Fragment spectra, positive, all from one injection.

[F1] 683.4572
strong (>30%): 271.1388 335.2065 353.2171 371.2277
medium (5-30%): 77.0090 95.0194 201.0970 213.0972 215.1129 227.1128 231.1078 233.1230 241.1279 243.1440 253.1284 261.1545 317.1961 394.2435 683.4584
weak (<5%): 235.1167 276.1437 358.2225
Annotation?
Unknown. Collision energy 27.5.

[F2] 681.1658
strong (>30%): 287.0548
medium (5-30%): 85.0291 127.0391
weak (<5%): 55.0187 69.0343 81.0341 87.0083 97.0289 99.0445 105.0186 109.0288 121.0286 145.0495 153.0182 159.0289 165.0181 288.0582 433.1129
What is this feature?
Likely formula C30H32O18 ([M+H]+, ion C30H33O18+). Class: Flavonoids. (p = 0.98). Collision energy 27.5.
Candidates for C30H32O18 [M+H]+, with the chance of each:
CC1OC(Oc2cc(O)c3c(=O)c(OC4OC(COC(=O)CC(=O)O)C(O)C(O)C4O)c(-c4ccc(O)cc4)oc3c2)C(O)C(O)C1O (in silico) (17%)
Kaempferol 3-(6G-malonylneohesperidoside), CC1OC(OC2C(Oc3c(-c4ccc(O)cc4)oc4cc(O)cc(O)c4c3=O)OC(COC(=O)CC(=O)O)C(O)C2O)C(O)C(O)C1O (10%)
not listed (73%)
Assigned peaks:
81.0341 = C5H5O+
85.0291 = C4H5O2+
127.0391 = C6H7O3+
287.0548 = C15H11O6+
433.1129 = C21H21O10+

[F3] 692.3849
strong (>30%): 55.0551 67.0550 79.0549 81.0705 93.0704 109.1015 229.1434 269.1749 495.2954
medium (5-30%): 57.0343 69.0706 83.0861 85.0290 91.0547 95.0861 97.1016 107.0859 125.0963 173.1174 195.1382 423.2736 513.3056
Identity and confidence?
Likely formula C33H54O14 ([M+NH4]+, ion C33H58NO14+). (p = 0.95). Collision energy 27.5.
Assigned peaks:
55.0551 = C4H7+
57.0343 = C3H5O+
67.0550 = C5H7+
69.0706 = C5H9+
79.0549 = C6H7+
81.0705 = C6H9+
83.0861 = C6H11+
85.0290 = C4H5O2+
91.0547 = C7H7+
93.0704 = C7H9+
95.0861 = C7H11+
97.1016 = C7H13+
107.0859 = C8H11+
109.1015 = C8H13+
125.0963 = C8H13O+
173.1174 = C9H17O3+
195.1382 = C12H19O2+
229.1434 = C12H21O4+
269.1749 = C15H25O4+
423.2736 = C24H39O6+
495.2954 = C27H43O8+
513.3056 = C27H45O9+

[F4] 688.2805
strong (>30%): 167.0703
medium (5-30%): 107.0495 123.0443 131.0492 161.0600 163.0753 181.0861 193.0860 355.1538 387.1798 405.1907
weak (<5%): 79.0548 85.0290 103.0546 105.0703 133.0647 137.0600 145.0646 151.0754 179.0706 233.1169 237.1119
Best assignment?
Likely formula C31H42O16 ([M+NH4]+, ion C31H46NO16+). Class: Lignan glycosides. (p = 0.99). Collision energy 27.5.
Assigned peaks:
85.0290 = C4H5O2+
105.0703 = C8H9+
107.0495 = C7H7O+
123.0443 = C7H7O2+
131.0492 = C9H7O+
133.0647 = C9H9O+
161.0600 = C10H9O2+
163.0753 = C10H11O2+
167.0703 = C9H11O3+
181.0861 = C10H13O3+
193.0860 = C11H13O3+
355.1538 = C21H23O5+
387.1798 = C22H27O6+
405.1907 = C22H29O7+

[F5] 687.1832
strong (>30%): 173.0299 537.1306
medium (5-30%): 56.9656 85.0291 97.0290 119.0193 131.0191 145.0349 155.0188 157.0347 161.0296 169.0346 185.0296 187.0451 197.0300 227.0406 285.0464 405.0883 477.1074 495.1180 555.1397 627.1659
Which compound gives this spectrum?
Unassigned. Collision energy 27.5.

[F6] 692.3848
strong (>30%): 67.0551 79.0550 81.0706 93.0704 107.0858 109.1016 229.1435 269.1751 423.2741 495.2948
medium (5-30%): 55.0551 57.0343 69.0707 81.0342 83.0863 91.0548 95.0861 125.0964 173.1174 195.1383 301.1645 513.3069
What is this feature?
Likely formula C33H54O14 ([M+NH4]+, ion C33H58NO14+). (p = 0.95). Collision energy 27.5.
Assigned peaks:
55.0551 = C4H7+
57.0343 = C3H5O+
67.0551 = C5H7+
69.0707 = C5H9+
79.0550 = C6H7+
81.0342 = C5H5O+
81.0706 = C6H9+
83.0863 = C6H11+
91.0548 = C7H7+
93.0704 = C7H9+
95.0861 = C7H11+
107.0858 = C8H11+
109.1016 = C8H13+
125.0964 = C8H13O+
173.1174 = C9H17O3+
195.1383 = C12H19O2+
229.1435 = C12H21O4+
269.1751 = C15H25O4+
301.1645 = C15H25O6+
423.2741 = C24H39O6+
495.2948 = C27H43O8+
513.3069 = C27H45O9+

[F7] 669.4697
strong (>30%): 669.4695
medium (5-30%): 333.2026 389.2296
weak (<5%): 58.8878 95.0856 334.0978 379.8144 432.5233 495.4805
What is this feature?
No annotation. Collision energy 27.5.

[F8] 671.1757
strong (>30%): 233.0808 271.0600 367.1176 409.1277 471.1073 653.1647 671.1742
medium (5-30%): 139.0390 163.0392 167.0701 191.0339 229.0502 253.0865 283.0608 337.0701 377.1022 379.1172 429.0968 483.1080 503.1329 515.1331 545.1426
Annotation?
Likely formula C36H30O13 ([M+H]+, ion C36H31O13+). (p = 0.78). Collision energy 27.5.
Assigned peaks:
139.0390 = C7H7O3+
163.0392 = C9H7O3+
167.0701 = C9H11O3+
191.0339 = C10H7O4+
229.0502 = C13H9O4+
233.0808 = C13H13O4+
253.0865 = C16H13O3+
271.0600 = C15H11O5+
283.0608 = C16H11O5+
337.0701 = C19H13O6+
367.1176 = C21H19O6+
377.1022 = C22H17O6+
379.1172 = C22H19O6+
409.1277 = C23H21O7+
429.0968 = C25H17O7+
471.1073 = C27H19O8+
483.1080 = C28H19O8+
503.1329 = C28H23O9+
515.1331 = C29H23O9+
653.1647 = C36H29O12+
671.1742 = C36H31O13+ (precursor)

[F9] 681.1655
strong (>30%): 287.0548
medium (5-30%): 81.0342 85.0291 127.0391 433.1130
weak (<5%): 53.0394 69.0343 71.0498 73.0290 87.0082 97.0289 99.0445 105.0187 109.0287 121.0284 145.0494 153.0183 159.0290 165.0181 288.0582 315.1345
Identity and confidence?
Likely formula C30H32O18 ([M+H]+, ion C30H33O18+). (p = 0.98). Collision energy 27.5.
Candidates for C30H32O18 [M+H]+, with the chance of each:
CC1OC(Oc2cc(O)c3c(=O)c(OC4OC(COC(=O)CC(=O)O)C(O)C(O)C4O)c(-c4ccc(O)cc4)oc3c2)C(O)C(O)C1O (in silico) (17%)
Kaempferol 3-(6G-malonylneohesperidoside), CC1OC(OC2C(Oc3c(-c4ccc(O)cc4)oc4cc(O)cc(O)c4c3=O)OC(COC(=O)CC(=O)O)C(O)C2O)C(O)C(O)C1O (10%)
not listed (73%)
Assigned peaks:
81.0342 = C5H5O+
85.0291 = C4H5O2+
109.0287 = C6H5O2+
127.0391 = C6H7O3+
287.0548 = C15H11O6+
433.1130 = C21H21O10+

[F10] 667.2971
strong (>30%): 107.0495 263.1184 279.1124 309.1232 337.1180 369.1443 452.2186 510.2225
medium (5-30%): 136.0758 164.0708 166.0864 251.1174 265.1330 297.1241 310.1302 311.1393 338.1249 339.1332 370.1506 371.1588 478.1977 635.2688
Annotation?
Likely formula C34H42N4O10 ([M+H]+, ion C34H43N4O10+). (p = 0.92). Collision energy 27.5.
Candidates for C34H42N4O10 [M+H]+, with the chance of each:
COC(=O)C1C(=O)C2=C(C)C(CC3NC(=O)C(C)=C3CCO)=NC2C1c1[nH]c(CC2NC(=O)C(C(O)CO)=C2C)c(C)c1CCC(=O)O (15%)
not listed (85%)
Assigned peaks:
107.0495 = C7H7O+
136.0758 = C8H10NO+
164.0708 = C9H10NO2+
166.0864 = C9H12NO2+
251.1174 = C16H15N2O+
263.1184 = C17H15N2O+
265.1330 = C17H17N2O+
279.1124 = C17H15N2O2+
297.1241 = C17H17N2O3+
309.1232 = C18H17N2O3+
311.1393 = C18H19N2O3+
337.1180 = C19H17N2O4+
339.1332 = C19H19N2O4+
369.1443 = C20H21N2O5+
371.1588 = C17H25NO8+•
452.2186 = C25H30N3O5+
478.1977 = C26H28N3O6+
510.2225 = C27H32N3O7+

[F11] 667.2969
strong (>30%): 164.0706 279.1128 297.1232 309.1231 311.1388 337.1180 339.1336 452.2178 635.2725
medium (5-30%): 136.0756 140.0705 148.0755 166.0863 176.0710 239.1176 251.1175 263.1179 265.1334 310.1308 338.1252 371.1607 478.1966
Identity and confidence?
Likely formula C34H42N4O10 ([M+H]+, ion C34H43N4O10+). (p = 0.92). Collision energy 27.5.
Candidates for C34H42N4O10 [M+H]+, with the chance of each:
COC(=O)C1C(=O)C2=C(C)C(CC3NC(=O)C(C)=C3CCO)=NC2C1c1[nH]c(CC2NC(=O)C(C(O)CO)=C2C)c(C)c1CCC(=O)O (15%)
not listed (85%)
Assigned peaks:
136.0756 = C8H10NO+
140.0705 = C7H10NO2+
148.0755 = C9H10NO+
164.0706 = C9H10NO2+
166.0863 = C9H12NO2+
176.0710 = C10H10NO2+
239.1176 = C15H15N2O+
251.1175 = C16H15N2O+
263.1179 = C17H15N2O+
265.1334 = C17H17N2O+
279.1128 = C17H15N2O2+
297.1232 = C17H17N2O3+
309.1231 = C18H17N2O3+
310.1308 = C18H18N2O3+•
311.1388 = C18H19N2O3+
337.1180 = C19H17N2O4+
338.1252 = C19H18N2O4+•
339.1336 = C19H19N2O4+
371.1607 = C20H23N2O5+
452.2178 = C25H30N3O5+
478.1966 = C26H28N3O6+
635.2725 = C33H39N4O9+

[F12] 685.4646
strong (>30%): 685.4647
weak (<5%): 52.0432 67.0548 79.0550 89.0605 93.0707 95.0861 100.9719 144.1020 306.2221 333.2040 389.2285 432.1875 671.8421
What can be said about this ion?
No annotation. Collision energy 27.5.

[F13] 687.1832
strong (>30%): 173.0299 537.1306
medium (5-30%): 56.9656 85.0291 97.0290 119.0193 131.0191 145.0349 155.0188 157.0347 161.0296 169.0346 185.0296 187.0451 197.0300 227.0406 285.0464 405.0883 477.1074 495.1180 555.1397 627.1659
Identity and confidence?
No confident match or formula. Collision energy 27.5.

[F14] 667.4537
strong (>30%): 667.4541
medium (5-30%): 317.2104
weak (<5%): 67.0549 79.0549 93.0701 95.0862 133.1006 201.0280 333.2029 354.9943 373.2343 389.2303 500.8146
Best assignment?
Unassigned. Collision energy 27.5.

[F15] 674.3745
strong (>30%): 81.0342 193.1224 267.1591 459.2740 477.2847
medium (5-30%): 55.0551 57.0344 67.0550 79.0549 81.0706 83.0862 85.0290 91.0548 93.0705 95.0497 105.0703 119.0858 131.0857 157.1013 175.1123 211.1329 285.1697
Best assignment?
Likely formula C33H52O13 ([M+NH4]+, ion C33H56NO13+). (p = 0.91). Collision energy 27.5.
Assigned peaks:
55.0551 = C4H7+
57.0344 = C3H5O+
67.0550 = C5H7+
79.0549 = C6H7+
81.0342 = C5H5O+
81.0706 = C6H9+
83.0862 = C6H11+
85.0290 = C4H5O2+
91.0548 = C7H7+
93.0705 = C7H9+
95.0497 = C6H7O+
105.0703 = C8H9+
119.0858 = C9H11+
131.0857 = C10H11+
157.1013 = C12H13+
175.1123 = C12H15O+
193.1224 = C12H17O2+
211.1329 = C12H19O3+
267.1591 = C15H23O4+
285.1697 = C15H25O5+
477.2847 = C27H41O7+

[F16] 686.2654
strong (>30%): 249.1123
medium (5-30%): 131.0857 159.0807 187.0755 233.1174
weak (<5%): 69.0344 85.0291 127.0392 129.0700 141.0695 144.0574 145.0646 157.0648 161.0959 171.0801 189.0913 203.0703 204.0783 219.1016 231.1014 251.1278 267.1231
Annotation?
Likely formula C31H40O16 ([M+NH4]+, ion C31H44NO16+). (p = 0.99). Collision energy 27.5.
Candidates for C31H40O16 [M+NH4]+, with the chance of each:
COc1cc(C2c3c(cc(OC)c(O)c3OC)CC(CO)C2COC2OC(COC(=O)CC(=O)O)C(O)C(O)C2O)cc(OC)c1O (in silico) (7%)
COc1cc(C2c3c(cc(OC)c(O)c3OC)CC(COC3OC(COC(=O)CC(=O)O)C(O)C(O)C3O)C2CO)cc(OC)c1O (in silico) (3%)
not listed (90%)
Assigned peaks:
85.0291 = C4H5O2+
129.0700 = C10H9+
131.0857 = C10H11+
159.0807 = C11H11O+
187.0755 = C12H11O2+
189.0913 = C12H13O2+
233.1174 = C14H17O3+
249.1123 = C14H17O4+

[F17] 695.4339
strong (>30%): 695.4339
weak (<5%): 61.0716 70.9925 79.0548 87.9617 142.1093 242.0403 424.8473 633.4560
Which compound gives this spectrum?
No confident match or formula. Collision energy 27.5.

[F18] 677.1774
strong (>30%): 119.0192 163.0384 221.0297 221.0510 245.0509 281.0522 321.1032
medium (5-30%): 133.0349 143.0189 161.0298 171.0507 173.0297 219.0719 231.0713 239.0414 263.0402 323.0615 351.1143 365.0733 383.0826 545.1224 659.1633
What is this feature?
Unknown. Collision energy 27.5.

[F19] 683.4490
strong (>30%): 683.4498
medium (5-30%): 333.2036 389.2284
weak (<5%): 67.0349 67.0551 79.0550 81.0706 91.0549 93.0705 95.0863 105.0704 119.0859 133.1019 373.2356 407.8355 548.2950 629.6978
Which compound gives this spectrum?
Likely formula C39H64O8 ([M+Na]+, ion C39H64NaO8+). (p = 0.90). Collision energy 27.5.
Assigned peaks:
67.0551 = C5H7+
79.0550 = C6H7+
81.0706 = C6H9+
91.0549 = C7H7+
93.0705 = C7H9+
95.0863 = C7H11+
105.0704 = C8H9+
119.0859 = C9H11+
133.1019 = C10H13+
333.2036 = C18H30NaO4+
373.2356 = C21H34NaO4+
683.4498 = C39H64NaO8+ (precursor)

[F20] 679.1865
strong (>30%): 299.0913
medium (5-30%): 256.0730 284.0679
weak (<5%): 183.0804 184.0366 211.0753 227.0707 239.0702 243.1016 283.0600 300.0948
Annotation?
Composition C31H35O17+; not identified further. Class: Isoflavonoids. (p = 1.00). Collision energy 27.5.
Assigned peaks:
243.1016 = C15H15O3+
284.0679 = C16H12O5+•
299.0913 = C17H15O5+

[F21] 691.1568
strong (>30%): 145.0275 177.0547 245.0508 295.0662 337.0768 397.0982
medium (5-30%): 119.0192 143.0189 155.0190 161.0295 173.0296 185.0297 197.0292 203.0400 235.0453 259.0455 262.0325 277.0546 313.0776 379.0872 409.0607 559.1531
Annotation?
No annotation. Collision energy 27.5.

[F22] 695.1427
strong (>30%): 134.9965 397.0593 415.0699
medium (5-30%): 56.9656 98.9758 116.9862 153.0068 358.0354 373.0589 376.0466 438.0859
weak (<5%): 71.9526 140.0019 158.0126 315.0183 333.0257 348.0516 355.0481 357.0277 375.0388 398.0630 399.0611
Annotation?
Not annotated. Collision energy 27.5.

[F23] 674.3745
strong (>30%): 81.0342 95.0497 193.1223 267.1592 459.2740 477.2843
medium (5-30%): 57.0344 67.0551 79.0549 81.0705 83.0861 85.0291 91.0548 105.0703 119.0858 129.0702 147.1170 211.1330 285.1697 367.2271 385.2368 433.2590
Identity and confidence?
Likely formula C33H52O13 ([M+NH4]+, ion C33H56NO13+). (p = 0.91). Collision energy 27.5.
Assigned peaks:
57.0344 = C3H5O+
67.0551 = C5H7+
79.0549 = C6H7+
81.0342 = C5H5O+
81.0705 = C6H9+
83.0861 = C6H11+
85.0291 = C4H5O2+
91.0548 = C7H7+
95.0497 = C6H7O+
105.0703 = C8H9+
119.0858 = C9H11+
129.0702 = C10H9+
147.1170 = C11H15+
193.1223 = C12H17O2+
211.1330 = C12H19O3+
267.1592 = C15H23O4+
285.1697 = C15H25O5+
367.2271 = C24H31O3+
433.2590 = C25H37O6+
477.2843 = C27H41O7+

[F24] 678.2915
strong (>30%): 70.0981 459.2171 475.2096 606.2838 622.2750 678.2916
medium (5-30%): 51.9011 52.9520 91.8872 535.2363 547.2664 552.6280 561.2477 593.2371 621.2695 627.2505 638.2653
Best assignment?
No confident match or formula. Collision energy 27.5.

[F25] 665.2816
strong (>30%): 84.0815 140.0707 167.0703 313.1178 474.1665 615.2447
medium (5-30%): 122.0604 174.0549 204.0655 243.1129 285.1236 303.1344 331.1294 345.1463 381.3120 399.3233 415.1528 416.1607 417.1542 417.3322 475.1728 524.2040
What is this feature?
Likely formula C34H40N4O10 ([M+H]+, ion C34H41N4O10+). Class: Tetrapyrroles and derivatives. (p = 0.93). Collision energy 27.5.
Assigned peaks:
84.0815 = C5H10N+
122.0604 = C7H8NO+
140.0707 = C7H10NO2+
167.0703 = C9H11O3+
174.0549 = C10H8NO2+
204.0655 = C11H10NO3+
243.1129 = C14H15N2O2+
285.1236 = C16H17N2O3+
303.1344 = C16H19N2O4+
313.1178 = C17H17N2O4+
331.1294 = C17H19N2O5+
345.1463 = C21H19N3O2+•
415.1528 = C24H21N3O4+•
416.1607 = C24H22N3O4+
417.1542 = C22H25O8+
474.1665 = C26H24N3O6+
524.2040 = C27H30N3O8+
615.2447 = C33H35N4O8+

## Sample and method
Study organism: Indigofera bungeana
MS platform: Q Exactive
Data set: Reference metabolome of Indigofera bungeana, several tissues, redundant spectra removed
